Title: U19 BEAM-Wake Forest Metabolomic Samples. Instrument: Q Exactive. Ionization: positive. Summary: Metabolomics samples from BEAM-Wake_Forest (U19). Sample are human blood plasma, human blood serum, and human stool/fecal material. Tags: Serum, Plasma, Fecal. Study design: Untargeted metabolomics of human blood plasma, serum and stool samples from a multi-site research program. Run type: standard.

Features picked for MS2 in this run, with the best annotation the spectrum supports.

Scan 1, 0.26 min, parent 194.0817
(194.082,100) (C10H12NO3+ precursor)
(177.074,1)
(176.071,10) (C10H10NO2+ (H2O lost))
(149.084,1) (C9H11NO+•)
(148.076,1) (C9H10NO+ (CH2O2 lost))
(135.044,1) (C8H7O2+ (C2H5NO lost))
(134.024,3) (C7H4NO2+ (C3H8O lost))
(133.086,1)
(89.060,3) (C4H9O2+)
What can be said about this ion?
Likely formula C10H11NO3 ([M+H]+, ion C10H12NO3+). Estimated probability 0.73.

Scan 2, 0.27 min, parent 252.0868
(252.087,100) (C12H14NO5+ precursor)
(234.077,6) (C12H12NO4+ (H2O lost))
(229.928,5)
(221.784,5)
(211.267,4)
(206.082,8) (C11H12NO3+ (CH2O2 lost))
(166.879,4)
(155.960,4)
(131.071,12) (C6H11O3+)
(103.039,8) (C4H7O3+)
(96.013,4)
(95.086,4) (C7H11+)
(90.977,9)
(87.044,43) (C4H7O2+)
(83.086,5) (C6H11+)
(73.029,6) (C3H5O2+)
(59.050,5) (C3H7O+)
Annotation?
Likely formula C12H13NO5 ([M+H]+, ion C12H14NO5+). Estimated probability 0.87.

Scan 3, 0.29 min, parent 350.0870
(350.087,7) (C16H16NO8+ precursor)
(306.098,33) (C15H16NO6+ (CO2 lost))
(193.069,8)
(192.066,100) (C10H10NO3+)
(190.087,4) (C11H12NO2+)
(148.076,22) (C9H10NO+)
(101.069,5)
Identity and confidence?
Tentative composition C16H16NO8+. Estimated probability 0.73.

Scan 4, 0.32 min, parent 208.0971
(208.097,100) (C11H14NO3+ precursor)
(190.108,10)
(190.086,5) (C11H12NO2+ (H2O lost))
(184.970,9)
(178.087,5) (C10H12NO2+ (CH2O lost))
(177.074,4)
(176.071,18) (C10H10NO2+ (CH4O lost))
(175.097,5)
(164.107,4) (C10H14NO+ (CO2 lost))
(163.977,3)
(162.092,4) (C10H12NO+ (CH2O2 lost))
(149.096,3) (C10H13O+ (CHNO2 lost))
(149.059,3) (C9H9O2+ (C2H5NO lost))
(148.076,3) (C9H10NO+ (C2H4O2 lost))
(145.967,4)
(134.097,3) (C9H12N+ (C2H2O3 lost))
(121.101,3) (C9H13+ (C2HNO3 lost))
(107.086,4) (C8H11+)
(103.039,3) (C4H7O3+)
(87.044,15) (C4H7O2+)
(84.960,6)
(58.066,4) (C3H8N+)
Identity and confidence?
Composition C11H14NO3+; not identified further. Estimated probability 0.98.

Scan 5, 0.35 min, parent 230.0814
(230.081,100) (C13H12NO3+ precursor)
(213.074,9)
(212.071,67) (C13H10NO2+ (H2O lost))
(174.901,4)
(168.081,4) (C12H10N+ (CH2O3 lost))
(148.911,3)
(148.904,3)
(142.087,3)
(126.038,3)
(104.092,3)
(84.960,6)
(78.943,3)
(69.070,3)
(57.070,3)
Identity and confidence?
Likely formula C13H11NO3 ([M+H]+, ion C13H12NO3+). Estimated probability 0.94.

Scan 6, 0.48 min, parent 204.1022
(204.102,100) (C12H14NO2+ precursor)
(189.113,3)
(187.097,7)
(185.066,3)
(178.087,7) (C10H12NO2+ (C2H2 lost))
(176.107,10) (C11H14NO+ (CO lost))
(169.086,8)
(169.067,3)
(163.940,5)
(151.075,5) (C9H11O2+ (C3H3N lost))
(141.091,5)
(137.126,4)
(128.951,4)
(126.055,4) (C6H8NO2+ (C6H6 lost))
(123.081,8) (C8H11O+ (C4H3NO lost))
(116.053,3)
(109.065,6) (C7H9O+ (C5H5NO lost))
(99.044,3) (C5H7O2+)
(97.029,4) (C5H5O2+)
(85.029,4) (C4H5O2+)
(81.070,3) (C6H9+)
(60.045,22) (C2H6NO+)
What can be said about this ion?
Composition C12H14NO2+; not identified further. Estimated probability 0.94.

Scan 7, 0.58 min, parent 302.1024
(302.102,100) (C16H16NO5+ precursor)
(284.092,13) (C16H14NO4+ (H2O lost))
(270.077,8) (C15H12NO4+ (CH4O lost))
(260.068,8) (C14H12O5+•)
(252.065,11) (C15H10NO3+ (CH6O2 lost))
(242.081,19) (C14H12NO3+ (C2H4O2 lost))
(228.779,5)
(228.103,7)
(225.077,6)
(214.087,36) (C13H12NO2+ (C3H4O3 lost))
(164.921,6)
(147.193,6)
Identity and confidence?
Likely formula C16H15NO5 ([M+H]+, ion C16H16NO5+). Estimated probability 0.83.

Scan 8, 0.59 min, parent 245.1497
(228.066,5)
(201.096,7)
(200.092,77) (C9H14NO4+ (C2H7N lost))
(182.081,9) (C9H12NO3+ (C2H9NO lost))
(155.090,9)
(154.086,100) (C8H12NO2+ (C3H9NO2 lost))
(126.092,31) (C7H12NO+)
Which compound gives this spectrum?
Composition C11H21N2O4+; not identified further. Estimated probability 0.99.

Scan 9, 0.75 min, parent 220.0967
(220.097,10) (C12H14NO3+ precursor)
(203.090,9)
(202.087,100) (C12H12NO2+ (H2O lost))
(192.192,4)
(175.095,8)
(174.092,34) (C11H12NO+ (CH2O2 lost))
(163.039,5) (C9H7O3+ (C3H7N lost))
(106.029,4) (C6H4NO+)
(90.977,11)
(87.044,13) (C4H7O2+)
Identity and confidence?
Composition C12H14NO3+; not identified further. Estimated probability 1.00.

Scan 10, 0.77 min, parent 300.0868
(300.087,73) (C16H14NO5+ precursor)
(283.175,13)
(283.079,19)
(282.076,100) (C16H12NO4+ (H2O lost))
(256.097,19) (C15H14NO3+ (CO2 lost))
(239.090,15)
(238.086,72) (C15H12NO2+ (CH2O3 lost))
(221.059,11) (C15H9O2+ (CH5NO3 lost))
(212.107,25) (C14H14NO+ (C2O4 lost))
(210.092,7) (C14H12NO+ (C2H2O4 lost))
(210.055,13) (C13H8NO2+ (C3H6O3 lost))
(177.112,6)
(164.921,5)
(141.128,6)
(133.086,18)
(97.101,7)
(89.060,30)
(83.086,10)
(81.070,8) (C6H9+)
(71.086,10)
(69.070,7)
(57.070,6)
Which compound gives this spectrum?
Likely formula C16H13NO5 ([M+H]+, ion C16H14NO5+). Estimated probability 0.85.

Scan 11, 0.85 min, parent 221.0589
(221.059,100) (C10H10ClN4+ precursor)
(187.094,4)
(186.090,44) (C10H10N4+•)
(185.083,15) (C10H9N4+ (HCl lost))
(108.068,3)
Identity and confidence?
Likely formula C10H9ClN4 ([M+H]+, ion C10H10ClN4+). Estimated probability 0.98.
Possible structures for C10H9ClN4 [M+H]+ (probability): 4-N-(6-chloropyridazin-3-yl)benzene-1,4-diamine, Nc1ccc(Nc2ccc(Cl)nn2)cc1, p=0.16 | 4-N-(5-chloropyrimidin-2-yl)benzene-1,4-diamine, Nc1ccc(Nc2ncc(Cl)cn2)cc1, p=0.04 | Nc1ccc(Nc2nccc(Cl)n2)cc1 (in silico), p=0.03 | other, p=0.77

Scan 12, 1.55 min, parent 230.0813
(230.081,100) (C13H12NO3+ precursor)
(213.074,10)
(212.071,68) (C13H10NO2+ (H2O lost))
Best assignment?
Composition C13H12NO3+; not identified further. Estimated probability 1.00.

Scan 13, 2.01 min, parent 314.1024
(314.102,15) (C17H16NO5+ precursor)
(297.095,20)
(296.092,100) (C17H14NO4+ (H2O lost))
(283.079,12)
(282.076,70) (C16H12NO4+ (CH4O lost))
(270.112,11) (C16H16NO3+ (CO2 lost))
(239.090,16)
(238.086,83) (C15H12NO2+ (C2H4O3 lost))
(210.055,4) (C13H8NO2+)
(149.060,11) (C9H9O2+)
Identity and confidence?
Likely formula C17H15NO5 ([M+H]+, ion C17H16NO5+). Estimated probability 0.91.

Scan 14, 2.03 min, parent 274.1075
(274.107,100) (C15H16NO4+ precursor)
(242.081,10) (C14H12NO3+ (CH4O lost))
(229.105,4)
(228.102,16) (C14H14NO2+ (CH2O2 lost))
(215.090,9)
(214.087,86) (C13H12NO2+ (C2H4O2 lost))
What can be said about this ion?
Likely formula C15H15NO4 ([M+H]+, ion C15H16NO4+). Estimated probability 0.97.
Possible structures for C15H15NO4 [M+H]+ (probability): Pyrenoline A, COC1CC(=O)c2c(cc3cc(C)ncc3c2O)C1O, p=0.11 | other, p=0.89

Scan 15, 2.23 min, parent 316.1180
(316.118,19) (C17H18NO5+ precursor)
(299.259,7)
(273.132,12)
(272.128,65) (C16H18NO3+ (CO2 lost))
(241.106,17)
(240.102,100) (C15H14NO2+ (C2H4O3 lost))
(149.060,13) (C9H9O2+)
(81.070,4) (C6H9+)
Best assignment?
Tentative composition C17H18NO5+. Estimated probability 0.52.

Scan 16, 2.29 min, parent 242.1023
(242.102,6) (C11H16NO5+ precursor)
(225.095,14)
(224.092,100) (C11H14NO4+ (H2O lost))
(212.070,6)
(197.114,5)
(154.902,4)
(139.059,5)
(138.055,78) (C7H8NO2+)
(128.099,4)
(123.081,6) (C8H11O+)
(107.086,6) (C8H11+)
(87.044,40) (C4H7O2+)
(69.070,4) (C5H9+)
Identity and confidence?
Likely formula C11H15NO5 ([M+H]+, ion C11H16NO5+). Estimated probability 0.73.

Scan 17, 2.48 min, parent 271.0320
(271.032,11) (C9H11N4O2S2+ precursor)
(157.015,6)
(156.012,100) (C6H6NO2S+)
(116.028,4) (C3H6N3S+)
(108.045,35) (C6H6NO+)
(92.049,22) (C6H6N+)
Identity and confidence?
[M+H]+ of sulfamethizole (C9H10N4O2S2); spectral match. Cc1nnc(NS(=O)(=O)c2ccc(N)cc2)s1 Stereochemistry is not determined.

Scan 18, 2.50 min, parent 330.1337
(330.134,10) (C18H20NO5+ precursor)
(287.147,11)
(286.144,55) (C17H20NO3+ (CO2 lost))
(241.105,19)
(240.102,100) (C15H14NO2+ (C3H6O3 lost))
(212.107,4) (C14H14NO+)
(198.092,5) (C13H12NO+)
(149.060,24) (C9H9O2+)
Annotation?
Likely formula C18H19NO5 ([M+H]+, ion C18H20NO5+). Estimated probability 0.73.

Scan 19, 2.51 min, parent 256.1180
(256.119,8) (C12H18NO5+ precursor)
(239.149,15)
(225.095,10)
(224.092,100) (C11H14NO4+ (CH4O lost))
(168.089,8)
(167.086,60)
(139.059,6)
(138.055,71) (C7H8NO2+)
(133.086,14) (C6H13O3+)
(89.060,24) (C4H9O2+)
(87.044,21) (C4H7O2+)
What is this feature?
Likely formula C12H17NO5 ([M+H]+, ion C12H18NO5+). Estimated probability 0.92.

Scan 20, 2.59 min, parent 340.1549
(340.156,29) (C20H22NO4+ precursor)
(323.147,8)
(322.144,22) (C20H20NO3+ (H2O lost))
(298.144,100) (C18H20NO3+ (C2H2O lost))
(277.190,5)
(277.086,6) (C18H13O3+ (C2H9NO lost))
(276.088,11)
(270.112,25) (C16H16NO3+ (C4H6O lost))
(261.091,11) (C18H13O2+ (C2H9NO2 lost))
(252.102,21) (C16H14NO2+ (C4H8O2 lost))
(240.074,13)
(239.070,54) (C15H11O3+)
(221.060,23) (C15H9O2+)
(209.060,22) (C14H9O2+)
(195.081,43) (C14H11O+)
(177.070,6) (C14H9+)
(117.034,5) (C8H5O+)
(97.987,5) (C3NO3+)
(90.977,8)
(87.044,7) (C4H7O2+)
(64.978,5)
(58.066,71) (C3H8N+)
Annotation?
Tentative composition C20H22NO4+. Estimated probability 0.51.
